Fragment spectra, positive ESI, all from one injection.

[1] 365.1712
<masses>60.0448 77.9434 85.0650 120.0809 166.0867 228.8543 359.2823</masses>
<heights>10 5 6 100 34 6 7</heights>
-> The ion is C18H25N2O6+. Likely class: Carboxylic acids and derivatives. Elutes at 4.3 min.
Fragment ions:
- 60.0448 C2H6NO+
- 85.0650 C5H9O+
- 120.0809 C8H10N+
- 166.0867 C9H12NO2+ (loss of C9H13NO4)

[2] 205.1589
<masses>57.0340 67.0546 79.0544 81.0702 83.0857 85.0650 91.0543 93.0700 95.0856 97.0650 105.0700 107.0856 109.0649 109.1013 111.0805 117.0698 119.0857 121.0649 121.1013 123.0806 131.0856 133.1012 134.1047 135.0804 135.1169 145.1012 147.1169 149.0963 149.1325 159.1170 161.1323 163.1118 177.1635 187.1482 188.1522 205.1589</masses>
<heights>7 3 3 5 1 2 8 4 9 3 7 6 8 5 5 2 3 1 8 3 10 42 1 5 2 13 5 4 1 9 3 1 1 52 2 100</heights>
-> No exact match. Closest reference: b-Caryophyllene oxide, C=C1CCC2OC2(C)CCC2C1CC2(C)C ([M+H]+ 221.1900), shifted by -16.0313 (-CH4). Likely C14H20O, observed as [M+H]+. The formula is firmer than the structure. Elutes at 4.0 min.
Fragment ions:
- 67.0546 C5H7+ (loss of C9H14O)
- 79.0544 C6H7+ (loss of C8H14O)
- 81.0702 C6H9+ (loss of C8H12O)
- 83.0857 C6H11+ (loss of C8H10O)
- 85.0650 C5H9O+ (loss of C9H12)
- 91.0543 C7H7+ (loss of C7H14O)
- 93.0700 C7H9+ (loss of C7H12O)
- 95.0856 C7H11+ (loss of C7H10O)
- 97.0650 C6H9O+ (loss of C8H12)
- 105.0700 C8H9+ (loss of C6H12O)
- 107.0856 C8H11+ (loss of C6H10O)
- 109.0649 C7H9O+ (loss of C7H12)
- 109.1013 C8H13+ (loss of C6H8O)
- 111.0805 C7H11O+ (loss of C7H10)
- 117.0698 C9H9+ (loss of C5H12O)
- 119.0857 C9H11+ (loss of C5H10O)
- 121.0649 C8H9O+ (loss of C6H12)
- 121.1013 C9H13+ (loss of C5H8O)
- 123.0806 C8H11O+ (loss of C6H10)
- 131.0856 C10H11+ (loss of C4H10O)
- 133.1012 C10H13+ (loss of C4H8O)
- 135.0804 C9H11O+ (loss of C5H10)
- 135.1169 C10H15+ (loss of C4H6O)
- 145.1012 C11H13+ (loss of C3H8O)
- 147.1169 C11H15+ (loss of C3H6O)
- 149.0963 C10H13O+ (loss of C4H8)
- 149.1325 C11H17+ (loss of C3H4O)
- 159.1170 C12H15+ (loss of C2H6O)
- 161.1323 C12H17+ (loss of C2H4O)
- 163.1118 C11H15O+ (loss of C3H6)
- 177.1635 C13H21+ (loss of CO)
- 187.1482 C14H19+ (loss of H2O)
- 205.1589 C14H21O+ precursor

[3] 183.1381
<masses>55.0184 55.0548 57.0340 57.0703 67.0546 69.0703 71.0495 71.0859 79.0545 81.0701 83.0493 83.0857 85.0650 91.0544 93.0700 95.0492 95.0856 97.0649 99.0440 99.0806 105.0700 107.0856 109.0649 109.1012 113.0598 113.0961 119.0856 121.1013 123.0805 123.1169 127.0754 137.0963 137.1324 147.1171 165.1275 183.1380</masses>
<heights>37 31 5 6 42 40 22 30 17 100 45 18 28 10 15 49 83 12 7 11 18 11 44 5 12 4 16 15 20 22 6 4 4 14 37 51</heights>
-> The ion is C11H19O2+. Elutes at 4.2 min.
Fragment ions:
- 55.0184 C3H3O+ (loss of C8H16O)
- 55.0548 C4H7+ (loss of C7H12O2)
- 57.0340 C3H5O+ (loss of C8H14O)
- 57.0703 C4H9+ (loss of C7H10O2)
- 67.0546 C5H7+ (loss of C6H12O2)
- 69.0703 C5H9+ (loss of C6H10O2)
- 71.0495 C4H7O+ (loss of C7H12O)
- 71.0859 C5H11+ (loss of C6H8O2)
- 79.0545 C6H7+ (loss of C5H12O2)
- 81.0701 C6H9+ (loss of C5H10O2)
- 83.0493 C5H7O+ (loss of C6H12O)
- 83.0857 C6H11+ (loss of C5H8O2)
- 85.0650 C5H9O+ (loss of C6H10O)
- 91.0544 C7H7+ (loss of C4H12O2)
- 93.0700 C7H9+ (loss of C4H10O2)
- 95.0492 C6H7O+ (loss of C5H12O)
- 95.0856 C7H11+ (loss of C4H8O2)
- 97.0649 C6H9O+ (loss of C5H10O)
- 99.0440 C5H7O2+ (loss of C6H12)
- 99.0806 C6H11O+ (loss of C5H8O)
- 105.0700 C8H9+ (loss of C3H10O2)
- 107.0856 C8H11+ (loss of C3H8O2)
- 109.0649 C7H9O+ (loss of C4H10O)
- 109.1012 C8H13+ (loss of C3H6O2)
- 113.0598 C6H9O2+ (loss of C5H10)
- 113.0961 C7H13O+ (loss of C4H6O)
- 119.0856 C9H11+ (loss of C2H8O2)
- 121.1013 C9H13+ (loss of C2H6O2)
- 123.0805 C8H11O+ (loss of C3H8O)
- 123.1169 C9H15+ (loss of C2H4O2)
- 127.0754 C7H11O2+ (loss of C4H8)
- 137.0963 C9H13O+ (loss of C2H6O)
- 147.1171 C11H15+ (loss of 2 H2O)
- 165.1275 C11H17O+ (loss of H2O)
- 183.1380 C11H19O2+ precursor

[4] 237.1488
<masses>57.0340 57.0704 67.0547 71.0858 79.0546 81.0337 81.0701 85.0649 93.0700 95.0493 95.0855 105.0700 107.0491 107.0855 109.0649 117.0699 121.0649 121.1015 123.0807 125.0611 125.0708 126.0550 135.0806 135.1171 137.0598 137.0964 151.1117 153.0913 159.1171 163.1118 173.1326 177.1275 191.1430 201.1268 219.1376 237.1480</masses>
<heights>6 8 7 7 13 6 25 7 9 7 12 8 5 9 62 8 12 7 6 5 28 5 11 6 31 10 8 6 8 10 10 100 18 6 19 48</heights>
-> The ion is C14H21O3+. Elutes at 4.0 min.
Fragment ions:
- 57.0340 C3H5O+ (loss of C11H16O2)
- 57.0704 C4H9+ (loss of C10H12O3)
- 67.0547 C5H7+ (loss of C9H14O3)
- 71.0858 C5H11+ (loss of C9H10O3)
- 79.0546 C6H7+ (loss of C8H14O3)
- 81.0337 C5H5O+ (loss of C9H16O2)
- 81.0701 C6H9+ (loss of C8H12O3)
- 85.0649 C5H9O+ (loss of C9H12O2)
- 93.0700 C7H9+ (loss of C7H12O3)
- 95.0493 C6H7O+ (loss of C8H14O2)
- 95.0855 C7H11+ (loss of C7H10O3)
- 105.0700 C8H9+ (loss of C6H12O3)
- 107.0491 C7H7O+ (loss of C7H14O2)
- 107.0855 C8H11+ (loss of C6H10O3)
- 109.0649 C7H9O+ (loss of C7H12O2)
- 117.0699 C9H9+ (loss of C5H12O3)
- 121.0649 C8H9O+ (loss of C6H12O2)
- 121.1015 C9H13+ (loss of C5H8O3)
- 123.0807 C8H11O+ (loss of C6H10O2)
- 135.0806 C9H11O+ (loss of C5H10O2)
- 135.1171 C10H15+ (loss of C4H6O3)
- 137.0598 C8H9O2+ (loss of C6H12O)
- 137.0964 C9H13O+ (loss of C5H8O2)
- 151.1117 C10H15O+ (loss of C4H6O2)
- 153.0913 C9H13O2+ (loss of C5H8O)
- 159.1171 C12H15+ (loss of C2H6O3)
- 163.1118 C11H15O+ (loss of C3H6O2)
- 173.1326 C13H17+ (loss of CH2O2 + H2O)
- 177.1275 C12H17O+ (loss of C2H4O2)
- 191.1430 C13H19O+ (loss of CH2O2)
- 201.1268 C14H17O+ (loss of 2 H2O)
- 219.1376 C14H19O2+ (loss of H2O)
- 237.1480 C14H21O3+ precursor

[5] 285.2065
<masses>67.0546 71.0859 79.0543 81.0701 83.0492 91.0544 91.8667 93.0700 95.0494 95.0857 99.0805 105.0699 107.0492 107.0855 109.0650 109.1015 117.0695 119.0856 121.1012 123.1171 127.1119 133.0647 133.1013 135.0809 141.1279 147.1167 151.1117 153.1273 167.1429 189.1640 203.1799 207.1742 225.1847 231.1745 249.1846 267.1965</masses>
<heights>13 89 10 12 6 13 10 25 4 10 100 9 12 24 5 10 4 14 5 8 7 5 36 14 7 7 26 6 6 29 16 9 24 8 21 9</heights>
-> The ion is C16H29O4+. Elutes at 4.2 min.
Fragment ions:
- 67.0546 C5H7+
- 71.0859 C5H11+
- 79.0543 C6H7+
- 81.0701 C6H9+
- 83.0492 C5H7O+
- 91.0544 C7H7+ (loss of C9H22O4)
- 93.0700 C7H9+ (loss of C9H20O4)
- 95.0857 C7H11+ (loss of C9H18O4)
- 99.0805 C6H11O+ (loss of C10H18O3)
- 105.0699 C8H9+ (loss of C8H20O4)
- 107.0492 C7H7O+ (loss of C9H22O3)
- 107.0855 C8H11+ (loss of C8H18O4)
- 109.0650 C7H9O+ (loss of C9H20O3)
- 109.1015 C8H13+ (loss of C8H16O4)
- 117.0695 C9H9+ (loss of C7H20O4)
- 119.0856 C9H11+ (loss of C7H18O4)
- 121.1012 C9H13+ (loss of C7H16O4)
- 123.1171 C9H15+ (loss of C7H14O4)
- 127.1119 C8H15O+ (loss of C8H14O3)
- 133.0647 C9H9O+ (loss of C7H20O3)
- 133.1013 C10H13+ (loss of C6H16O4)
- 135.0809 C9H11O+ (loss of C7H18O3)
- 141.1279 C9H17O+ (loss of C7H12O3)
- 147.1167 C11H15+ (loss of C5H14O4)
- 151.1117 C10H15O+ (loss of C6H14O3)
- 153.1273 C10H17O+ (loss of C6H12O3)
- 167.1429 C11H19O+ (loss of C5H10O3)
- 189.1640 C14H21+ (loss of C2H8O4)
- 203.1799 C15H23+ (loss of CH6O4)
- 207.1742 C14H23O+ (loss of C2H6O3)
- 225.1847 C14H25O2+ (loss of C2H4O2)
- 231.1745 C16H23O+ (loss of 3 H2O)
- 249.1846 C16H25O2+ (loss of 2 H2O)
- 267.1965 C16H27O3+ (loss of H2O)

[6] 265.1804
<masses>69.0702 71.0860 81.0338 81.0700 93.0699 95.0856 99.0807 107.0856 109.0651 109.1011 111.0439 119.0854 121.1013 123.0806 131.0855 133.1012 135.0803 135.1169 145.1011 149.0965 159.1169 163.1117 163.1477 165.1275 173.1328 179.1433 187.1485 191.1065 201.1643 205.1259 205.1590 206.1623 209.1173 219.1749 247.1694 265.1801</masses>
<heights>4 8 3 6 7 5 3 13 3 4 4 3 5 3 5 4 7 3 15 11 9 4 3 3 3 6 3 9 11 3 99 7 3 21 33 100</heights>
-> The ion is C16H25O3+. Elutes at 4.4 min.
Fragment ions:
- 71.0860 C5H11+ (loss of C11H14O3)
- 81.0700 C6H9+ (loss of C10H16O3)
- 93.0699 C7H9+ (loss of C9H16O3)
- 95.0856 C7H11+ (loss of C9H14O3)
- 107.0856 C8H11+ (loss of C8H14O3)
- 109.1011 C8H13+ (loss of C8H12O3)
- 121.1013 C9H13+ (loss of C7H12O3)
- 131.0855 C10H11+ (loss of C6H14O3)
- 133.1012 C10H13+ (loss of C6H12O3)
- 135.0803 C9H11O+ (loss of C7H14O2)
- 145.1011 C11H13+ (loss of C5H12O3)
- 149.0965 C10H13O+ (loss of C6H12O2)
- 159.1169 C12H15+ (loss of C4H10O3)
- 163.1117 C11H15O+ (loss of C5H10O2)
- 179.1433 C12H19O+ (loss of C4H6O2)
- 191.1065 C12H15O2+ (loss of C4H10O)
- 201.1643 C15H21+ (loss of CH2O2 + H2O)
- 205.1590 C14H21O+ (loss of C2H4O2)
- 219.1749 C15H23O+ (loss of CH2O2)
- 247.1694 C16H23O2+ (loss of H2O)
- 265.1801 C16H25O3+ precursor

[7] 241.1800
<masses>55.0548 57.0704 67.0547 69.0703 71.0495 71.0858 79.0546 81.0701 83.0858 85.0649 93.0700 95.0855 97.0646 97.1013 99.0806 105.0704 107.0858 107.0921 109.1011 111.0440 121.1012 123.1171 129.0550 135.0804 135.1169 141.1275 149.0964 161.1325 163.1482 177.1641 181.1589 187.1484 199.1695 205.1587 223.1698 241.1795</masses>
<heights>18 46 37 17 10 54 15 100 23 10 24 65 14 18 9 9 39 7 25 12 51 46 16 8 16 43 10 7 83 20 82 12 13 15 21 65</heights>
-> The ion is C14H25O3+. Elutes at 4.3 min.
Fragment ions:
- 55.0548 C4H7+ (loss of C10H18O3)
- 57.0704 C4H9+ (loss of C10H16O3)
- 67.0547 C5H7+ (loss of C9H18O3)
- 69.0703 C5H9+ (loss of C9H16O3)
- 71.0495 C4H7O+ (loss of C10H18O2)
- 71.0858 C5H11+ (loss of C9H14O3)
- 79.0546 C6H7+ (loss of C8H18O3)
- 81.0701 C6H9+ (loss of C8H16O3)
- 83.0858 C6H11+ (loss of C8H14O3)
- 85.0649 C5H9O+ (loss of C9H16O2)
- 93.0700 C7H9+ (loss of C7H16O3)
- 95.0855 C7H11+ (loss of C7H14O3)
- 97.0646 C6H9O+ (loss of C8H16O2)
- 97.1013 C7H13+ (loss of C7H12O3)
- 99.0806 C6H11O+ (loss of C8H14O2)
- 105.0704 C8H9+ (loss of C6H16O3)
- 107.0858 C8H11+ (loss of C6H14O3)
- 109.1011 C8H13+ (loss of C6H12O3)
- 111.0440 C6H7O2+ (loss of C8H18O)
- 121.1012 C9H13+ (loss of C5H12O3)
- 123.1171 C9H15+ (loss of C5H10O3)
- 129.0550 C6H9O3+ (loss of C8H16)
- 135.1169 C10H15+ (loss of C4H10O3)
- 141.1275 C9H17O+ (loss of C5H8O2)
- 161.1325 C12H17+ (loss of C2H8O3)
- 163.1482 C12H19+ (loss of C2H6O3)
- 177.1641 C13H21+ (loss of CH2O2 + H2O)
- 181.1589 C12H21O+ (loss of C2H4O2)
- 187.1484 C14H19+ (loss of 3 H2O)
- 199.1695 C12H23O2+ (loss of C2H2O)
- 205.1587 C14H21O+ (loss of 2 H2O)
- 223.1698 C14H23O2+ (loss of H2O)
- 241.1795 C14H25O3+ precursor

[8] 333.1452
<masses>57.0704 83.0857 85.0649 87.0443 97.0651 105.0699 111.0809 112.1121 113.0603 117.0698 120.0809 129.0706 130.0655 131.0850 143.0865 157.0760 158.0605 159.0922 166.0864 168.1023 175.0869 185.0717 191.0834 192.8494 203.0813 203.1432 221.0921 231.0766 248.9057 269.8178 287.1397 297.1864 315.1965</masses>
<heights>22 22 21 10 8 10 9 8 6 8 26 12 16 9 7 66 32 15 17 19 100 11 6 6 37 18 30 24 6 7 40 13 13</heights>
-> C17H21N2O5+; most likely C17H20N2O5 as [M+H]+. No structure assigned. Elutes at 4.1 min.
Fragment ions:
- 57.0704 C4H9+
- 83.0857 C6H11+
- 85.0649 C5H9O+
- 87.0443 C4H7O2+
- 97.0651 C6H9O+
- 105.0699 C8H9+
- 111.0809 C7H11O+
- 112.1121 C7H14N+
- 113.0603 C6H9O2+
- 117.0698 C9H9+
- 120.0809 C8H10N+
- 129.0706 C10H9+
- 130.0655 C9H8N+
- 131.0850 C10H11+
- 143.0865 C11H11+ (loss of C6H10N2O5)
- 157.0760 C10H9N2+ (loss of C7H12O5)
- 158.0605 C10H8NO+ (loss of C7H13NO4)
- 159.0922 C10H11N2+ (loss of C7H10O5)
- 166.0864 C9H12NO2+ (loss of C8H9NO3)
- 168.1023 C9H14NO2+ (loss of C8H7NO3)
- 175.0869 C10H11N2O+ (loss of C7H10O4)
- 185.0717 C11H9N2O+ (loss of C6H12O4)
- 203.0813 C11H11N2O2+ (loss of C6H10O3)
- 203.1432 C14H19O+ (loss of C3H2N2O4)
- 221.0921 C11H13N2O3+ (loss of C6H8O2)
- 231.0766 C12H11N2O3+ (loss of C5H10O2)
- 287.1397 C16H19N2O3+ (loss of CH2O2)

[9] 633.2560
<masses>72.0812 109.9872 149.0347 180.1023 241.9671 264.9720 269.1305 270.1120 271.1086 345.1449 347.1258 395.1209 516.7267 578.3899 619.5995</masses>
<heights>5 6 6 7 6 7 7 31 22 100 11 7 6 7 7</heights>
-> No confident match or formula. Elutes at 4.2 min.

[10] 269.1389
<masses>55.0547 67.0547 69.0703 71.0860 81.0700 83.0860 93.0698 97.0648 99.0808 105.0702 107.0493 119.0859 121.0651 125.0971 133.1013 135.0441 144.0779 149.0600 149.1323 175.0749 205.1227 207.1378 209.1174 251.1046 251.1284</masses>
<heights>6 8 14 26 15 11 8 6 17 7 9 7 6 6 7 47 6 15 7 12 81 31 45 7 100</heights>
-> The ion is C14H21O5+. Elutes at 4.2 min.
Fragment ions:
- 55.0547 C4H7+
- 67.0547 C5H7+
- 69.0703 C5H9+
- 71.0860 C5H11+ (loss of C9H10O5)
- 81.0700 C6H9+ (loss of C8H12O5)
- 83.0860 C6H11+ (loss of C8H10O5)
- 93.0698 C7H9+ (loss of C7H12O5)
- 97.0648 C6H9O+ (loss of C8H12O4)
- 99.0808 C6H11O+ (loss of C8H10O4)
- 105.0702 C8H9+ (loss of C6H12O5)
- 107.0493 C7H7O+ (loss of C7H14O4)
- 119.0859 C9H11+ (loss of C5H10O5)
- 121.0651 C8H9O+ (loss of C6H12O4)
- 125.0971 C8H13O+ (loss of C6H8O4)
- 133.1013 C10H13+ (loss of C4H8O5)
- 135.0441 C8H7O2+ (loss of C6H14O3)
- 149.0600 C9H9O2+ (loss of C5H12O3)
- 149.1323 C11H17+ (loss of C3H4O5)
- 175.0749 C11H11O2+ (loss of C3H10O3)
- 205.1227 C13H17O2+ (loss of CH2O2 + H2O)
- 207.1378 C13H19O2+ (loss of CH2O3)
- 209.1174 C12H17O3+ (loss of C2H4O2)
- 251.1284 C14H19O4+ (loss of H2O)

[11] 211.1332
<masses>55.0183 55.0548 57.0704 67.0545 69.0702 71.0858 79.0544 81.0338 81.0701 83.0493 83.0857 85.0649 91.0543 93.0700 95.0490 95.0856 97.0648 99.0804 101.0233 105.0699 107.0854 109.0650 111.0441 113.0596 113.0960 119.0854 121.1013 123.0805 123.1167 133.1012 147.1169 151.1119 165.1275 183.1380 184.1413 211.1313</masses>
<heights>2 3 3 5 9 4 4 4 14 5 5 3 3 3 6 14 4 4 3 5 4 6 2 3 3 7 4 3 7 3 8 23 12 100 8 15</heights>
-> The ion is C12H19O3+. Elutes at 4.2 min.
Fragment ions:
- 67.0545 C5H7+ (loss of C7H12O3)
- 69.0702 C5H9+ (loss of C7H10O3)
- 71.0858 C5H11+ (loss of C7H8O3)
- 81.0338 C5H5O+ (loss of C7H14O2)
- 81.0701 C6H9+ (loss of C6H10O3)
- 83.0493 C5H7O+ (loss of C7H12O2)
- 83.0857 C6H11+ (loss of C6H8O3)
- 95.0490 C6H7O+ (loss of C6H12O2)
- 95.0856 C7H11+ (loss of C5H8O3)
- 97.0648 C6H9O+ (loss of C6H10O2)
- 99.0804 C6H11O+ (loss of C6H8O2)
- 105.0699 C8H9+ (loss of C4H10O3)
- 109.0650 C7H9O+ (loss of C5H10O2)
- 119.0854 C9H11+ (loss of C3H8O3)
- 121.1013 C9H13+ (loss of C3H6O3)
- 123.1167 C9H15+ (loss of C3H4O3)
- 147.1169 C11H15+ (loss of CH2O2 + H2O)
- 151.1119 C10H15O+ (loss of C2H4O2)
- 165.1275 C11H17O+ (loss of CH2O2)
- 183.1380 C11H19O2+ (loss of CO)
- 211.1313 C12H19O3+ precursor

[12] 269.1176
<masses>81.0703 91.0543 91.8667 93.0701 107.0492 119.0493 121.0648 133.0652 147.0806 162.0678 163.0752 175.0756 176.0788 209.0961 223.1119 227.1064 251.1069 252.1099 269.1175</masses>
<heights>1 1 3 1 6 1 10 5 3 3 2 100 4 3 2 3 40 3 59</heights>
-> The ion is C17H17O3+. Elutes at 4.1 min.
Fragment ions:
- 107.0492 C7H7O+ (loss of C10H10O2)
- 121.0648 C8H9O+ (loss of C9H8O2)
- 133.0652 C9H9O+ (loss of C8H8O2)
- 175.0756 C11H11O2+ (loss of C6H6O)
- 251.1069 C17H15O2+ (loss of H2O)
- 269.1175 C17H17O3+ precursor

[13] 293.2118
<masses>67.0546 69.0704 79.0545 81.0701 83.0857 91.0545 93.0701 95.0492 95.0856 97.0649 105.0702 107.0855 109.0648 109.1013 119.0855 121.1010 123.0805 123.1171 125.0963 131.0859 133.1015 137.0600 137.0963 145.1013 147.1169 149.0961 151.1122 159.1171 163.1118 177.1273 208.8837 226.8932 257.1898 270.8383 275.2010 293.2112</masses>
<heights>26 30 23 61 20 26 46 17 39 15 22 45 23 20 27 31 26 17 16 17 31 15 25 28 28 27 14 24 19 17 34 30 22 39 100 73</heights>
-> The ion is C18H29O3+. Elutes at 4.2 min.
Ranked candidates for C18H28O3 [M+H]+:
- 6% FA 18:4+1O, CCC=CCC1C(=O)C=CC1CCCCCCCC(=O)O
- 94% none of these
Fragment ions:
- 67.0546 C5H7+
- 69.0704 C5H9+
- 79.0545 C6H7+
- 81.0701 C6H9+
- 83.0857 C6H11+
- 91.0545 C7H7+
- 93.0701 C7H9+
- 95.0492 C6H7O+ (loss of C12H22O2)
- 95.0856 C7H11+ (loss of C11H18O3)
- 97.0649 C6H9O+ (loss of C12H20O2)
- 105.0702 C8H9+ (loss of C10H20O3)
- 107.0855 C8H11+ (loss of C10H18O3)
- 109.0648 C7H9O+ (loss of C11H20O2)
- 109.1013 C8H13+ (loss of C10H16O3)
- 119.0855 C9H11+ (loss of C9H18O3)
- 121.1010 C9H13+ (loss of C9H16O3)
- 123.0805 C8H11O+ (loss of C10H18O2)
- 123.1171 C9H15+ (loss of C9H14O3)
- 125.0963 C8H13O+ (loss of C10H16O2)
- 131.0859 C10H11+ (loss of C8H18O3)
- 133.1015 C10H13+ (loss of C8H16O3)
- 137.0600 C8H9O2+ (loss of C10H20O)
- 137.0963 C9H13O+ (loss of C9H16O2)
- 145.1013 C11H13+ (loss of C7H16O3)
- 147.1169 C11H15+ (loss of C7H14O3)
- 149.0961 C10H13O+ (loss of C8H16O2)
- 151.1122 C10H15O+ (loss of C8H14O2)
- 159.1171 C12H15+ (loss of C6H14O3)
- 163.1118 C11H15O+ (loss of C7H14O2)
- 177.1273 C12H17O+ (loss of C6H12O2)
- 257.1898 C18H25O+ (loss of 2 H2O)
- 275.2010 C18H27O2+ (loss of H2O)
- 293.2112 C18H29O3+ precursor

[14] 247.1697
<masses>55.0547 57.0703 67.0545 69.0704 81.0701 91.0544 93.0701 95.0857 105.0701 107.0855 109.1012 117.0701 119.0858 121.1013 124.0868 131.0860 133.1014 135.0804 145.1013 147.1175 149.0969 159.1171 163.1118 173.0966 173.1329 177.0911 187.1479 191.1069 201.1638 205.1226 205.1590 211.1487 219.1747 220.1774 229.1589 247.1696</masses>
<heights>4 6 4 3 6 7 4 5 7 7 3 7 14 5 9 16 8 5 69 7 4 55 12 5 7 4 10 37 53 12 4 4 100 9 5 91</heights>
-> The ion is C16H23O2+. Elutes at 4.4 min.
Fragment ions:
- 57.0703 C4H9+ (loss of C12H14O2)
- 81.0701 C6H9+ (loss of C10H14O2)
- 91.0544 C7H7+ (loss of C9H16O2)
- 93.0701 C7H9+ (loss of C9H14O2)
- 95.0857 C7H11+ (loss of C9H12O2)
- 105.0701 C8H9+ (loss of C8H14O2)
- 107.0855 C8H11+ (loss of C8H12O2)
- 117.0701 C9H9+ (loss of C7H14O2)
- 119.0858 C9H11+ (loss of C7H12O2)
- 121.1013 C9H13+ (loss of C7H10O2)
- 131.0860 C10H11+ (loss of C6H12O2)
- 133.1014 C10H13+ (loss of C6H10O2)
- 135.0804 C9H11O+ (loss of C7H12O)
- 145.1013 C11H13+ (loss of C5H10O2)
- 147.1175 C11H15+ (loss of C5H8O2)
- 159.1171 C12H15+ (loss of C4H8O2)
- 163.1118 C11H15O+ (loss of C5H8O)
- 173.0966 C12H13O+ (loss of C4H10O)
- 173.1329 C13H17+ (loss of C3H6O2)
- 187.1479 C14H19+ (loss of C2H4O2)
- 191.1069 C12H15O2+ (loss of C4H8)
- 201.1638 C15H21+ (loss of CH2O2)
- 205.1226 C13H17O2+ (loss of C3H6)
- 219.1747 C15H23O+ (loss of CO)
- 229.1589 C16H21O+ (loss of H2O)
- 247.1696 C16H23O2+ precursor

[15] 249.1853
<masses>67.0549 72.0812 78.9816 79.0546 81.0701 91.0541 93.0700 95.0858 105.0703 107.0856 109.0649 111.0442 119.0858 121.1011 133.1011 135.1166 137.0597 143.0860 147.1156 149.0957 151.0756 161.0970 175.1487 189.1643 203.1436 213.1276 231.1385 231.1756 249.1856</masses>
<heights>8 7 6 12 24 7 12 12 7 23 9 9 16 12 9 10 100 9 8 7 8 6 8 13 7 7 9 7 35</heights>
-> The ion is C16H25O2+. Elutes at 4.3 min.
Fragment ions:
- 67.0549 C5H7+ (loss of C11H18O2)
- 79.0546 C6H7+ (loss of C10H18O2)
- 81.0701 C6H9+ (loss of C10H16O2)
- 91.0541 C7H7+ (loss of C9H18O2)
- 93.0700 C7H9+ (loss of C9H16O2)
- 95.0858 C7H11+ (loss of C9H14O2)
- 105.0703 C8H9+ (loss of C8H16O2)
- 107.0856 C8H11+ (loss of C8H14O2)
- 109.0649 C7H9O+ (loss of C9H16O)
- 111.0442 C6H7O2+ (loss of C10H18)
- 119.0858 C9H11+ (loss of C7H14O2)
- 121.1011 C9H13+ (loss of C7H12O2)
- 133.1011 C10H13+ (loss of C6H12O2)
- 135.1166 C10H15+ (loss of C6H10O2)
- 137.0597 C8H9O2+ (loss of C8H16)
- 149.0957 C10H13O+ (loss of C6H12O)
- 151.0756 C9H11O2+ (loss of C7H14)
- 161.0970 C11H13O+ (loss of C5H12O)
- 175.1487 C13H19+ (loss of C3H6O2)
- 189.1643 C14H21+ (loss of C2H4O2)
- 203.1436 C14H19O+ (loss of C2H6O)
- 249.1856 C16H25O2+ precursor

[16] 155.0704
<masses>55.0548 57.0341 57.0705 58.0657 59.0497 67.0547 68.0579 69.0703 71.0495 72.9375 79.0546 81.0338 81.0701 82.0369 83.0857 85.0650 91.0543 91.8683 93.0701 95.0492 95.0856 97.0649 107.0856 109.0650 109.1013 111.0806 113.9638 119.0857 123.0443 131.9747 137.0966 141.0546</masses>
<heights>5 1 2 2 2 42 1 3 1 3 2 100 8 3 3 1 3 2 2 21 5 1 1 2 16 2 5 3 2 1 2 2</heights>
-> The ion is C8H11O3+. Elutes at 4.4 min.
Ranked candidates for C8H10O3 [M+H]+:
- 16% methyl 3-(furan-2-yl)propanoate, COC(=O)CCc1ccco1
- 84% none of these
Fragment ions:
- 55.0548 C4H7+ (loss of C4H4O3)
- 67.0547 C5H7+ (loss of C3H4O3)
- 81.0338 C5H5O+ (loss of C3H6O2)
- 81.0701 C6H9+ (loss of C2H2O3)
- 95.0492 C6H7O+ (loss of C2H4O2)

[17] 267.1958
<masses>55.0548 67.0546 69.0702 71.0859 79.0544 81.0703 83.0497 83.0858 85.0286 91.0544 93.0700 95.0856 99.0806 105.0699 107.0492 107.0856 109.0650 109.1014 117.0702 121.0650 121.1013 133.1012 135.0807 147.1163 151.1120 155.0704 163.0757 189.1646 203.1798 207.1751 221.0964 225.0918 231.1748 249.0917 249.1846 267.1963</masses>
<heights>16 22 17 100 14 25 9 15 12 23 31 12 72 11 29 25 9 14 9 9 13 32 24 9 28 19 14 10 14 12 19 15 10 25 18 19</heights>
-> The ion is C16H27O3+. Elutes at 4.2 min.
Fragment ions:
- 55.0548 C4H7+
- 67.0546 C5H7+
- 69.0702 C5H9+ (loss of C11H18O3)
- 71.0859 C5H11+ (loss of C11H16O3)
- 79.0544 C6H7+ (loss of C10H20O3)
- 81.0703 C6H9+ (loss of C10H18O3)
- 83.0497 C5H7O+ (loss of C11H20O2)
- 83.0858 C6H11+ (loss of C10H16O3)
- 85.0286 C4H5O2+ (loss of C12H22O)
- 91.0544 C7H7+ (loss of C9H20O3)
- 93.0700 C7H9+ (loss of C9H18O3)
- 95.0856 C7H11+ (loss of C9H16O3)
- 99.0806 C6H11O+ (loss of C10H16O2)
- 105.0699 C8H9+ (loss of C8H18O3)
- 107.0492 C7H7O+ (loss of C9H20O2)
- 107.0856 C8H11+ (loss of C8H16O3)
- 109.0650 C7H9O+ (loss of C9H18O2)
- 109.1014 C8H13+ (loss of C8H14O3)
- 117.0702 C9H9+ (loss of C7H18O3)
- 121.0650 C8H9O+ (loss of C8H18O2)
- 121.1013 C9H13+ (loss of C7H14O3)
- 133.1012 C10H13+ (loss of C6H14O3)
- 135.0807 C9H11O+ (loss of C7H16O2)
- 147.1163 C11H15+ (loss of C5H12O3)
- 151.1120 C10H15O+ (loss of C6H12O2)
- 155.0704 C8H11O3+ (loss of C8H16)
- 189.1646 C14H21+ (loss of C2H6O3)
- 203.1798 C15H23+ (loss of CH2O2 + H2O)
- 207.1751 C14H23O+ (loss of C2H4O2)
- 231.1748 C16H23O+ (loss of 2 H2O)
- 249.1846 C16H25O2+ (loss of H2O)
- 267.1963 C16H27O3+ precursor

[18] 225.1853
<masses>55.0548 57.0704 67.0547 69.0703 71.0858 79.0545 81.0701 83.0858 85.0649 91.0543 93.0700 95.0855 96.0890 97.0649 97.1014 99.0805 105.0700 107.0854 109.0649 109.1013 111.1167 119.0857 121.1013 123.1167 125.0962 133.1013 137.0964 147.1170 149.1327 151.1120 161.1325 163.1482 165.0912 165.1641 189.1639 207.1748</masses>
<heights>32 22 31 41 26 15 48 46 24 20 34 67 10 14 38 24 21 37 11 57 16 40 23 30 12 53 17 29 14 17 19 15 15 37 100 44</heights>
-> Level 3: related to the [M+H-H2O]+ ion of 16-hydroxypalmitic acid, O=C(O)CCCCCCCCCCCCCCCO, with -C2H6 (-30.0470 Da). Ion formula C14H25O2+. The link is tentative. Elutes at 4.2 min.
Fragment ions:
- 55.0548 C4H7+ (loss of C10H18O2)
- 57.0704 C4H9+ (loss of C10H16O2)
- 67.0547 C5H7+ (loss of C9H18O2)
- 69.0703 C5H9+ (loss of C9H16O2)
- 71.0858 C5H11+ (loss of C9H14O2)
- 79.0545 C6H7+ (loss of C8H18O2)
- 81.0701 C6H9+ (loss of C8H16O2)
- 83.0858 C6H11+ (loss of C8H14O2)
- 85.0649 C5H9O+ (loss of C9H16O)
- 91.0543 C7H7+ (loss of C7H18O2)
- 93.0700 C7H9+ (loss of C7H16O2)
- 95.0855 C7H11+ (loss of C7H14O2)
- 97.0649 C6H9O+ (loss of C8H16O)
- 97.1014 C7H13+ (loss of C7H12O2)
- 99.0805 C6H11O+ (loss of C8H14O)
- 105.0700 C8H9+ (loss of C6H16O2)
- 107.0854 C8H11+ (loss of C6H14O2)
- 109.0649 C7H9O+ (loss of C7H16O)
- 109.1013 C8H13+ (loss of C6H12O2)
- 111.1167 C8H15+ (loss of C6H10O2)
- 119.0857 C9H11+ (loss of C5H14O2)
- 121.1013 C9H13+ (loss of C5H12O2)
- 123.1167 C9H15+ (loss of C5H10O2)
- 125.0962 C8H13O+ (loss of C6H12O)
- 137.0964 C9H13O+ (loss of C5H12O)
- 147.1170 C11H15+ (loss of C3H10O2)
- 149.1327 C11H17+ (loss of C3H8O2)
- 151.1120 C10H15O+ (loss of C4H10O)
- 163.1482 C12H19+ (loss of C2H6O2)
- 165.1641 C12H21+ (loss of C2H4O2)
- 189.1639 C14H21+ (loss of 2 H2O)
- 207.1748 C14H23O+ (loss of H2O)

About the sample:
Source: Pseudomonas psychrophila
Mass spectrometer: Q Exactive
Study design: Extracts of Pseudomonas psychrophila isolates from cheese were profiled by untargeted LC-MS/MS. Some cultures were grown with added iron (3 mM Fe), alongside blanks and standard mixes.
Preparation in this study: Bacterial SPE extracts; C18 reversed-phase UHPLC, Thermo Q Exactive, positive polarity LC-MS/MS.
Sample: treatment: 3 mM iron added; method: C18 RP, positive, Q Exactive; dose: 3 mM
Project: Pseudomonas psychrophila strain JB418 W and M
Tags: bacteria, cheese culture
MassIVE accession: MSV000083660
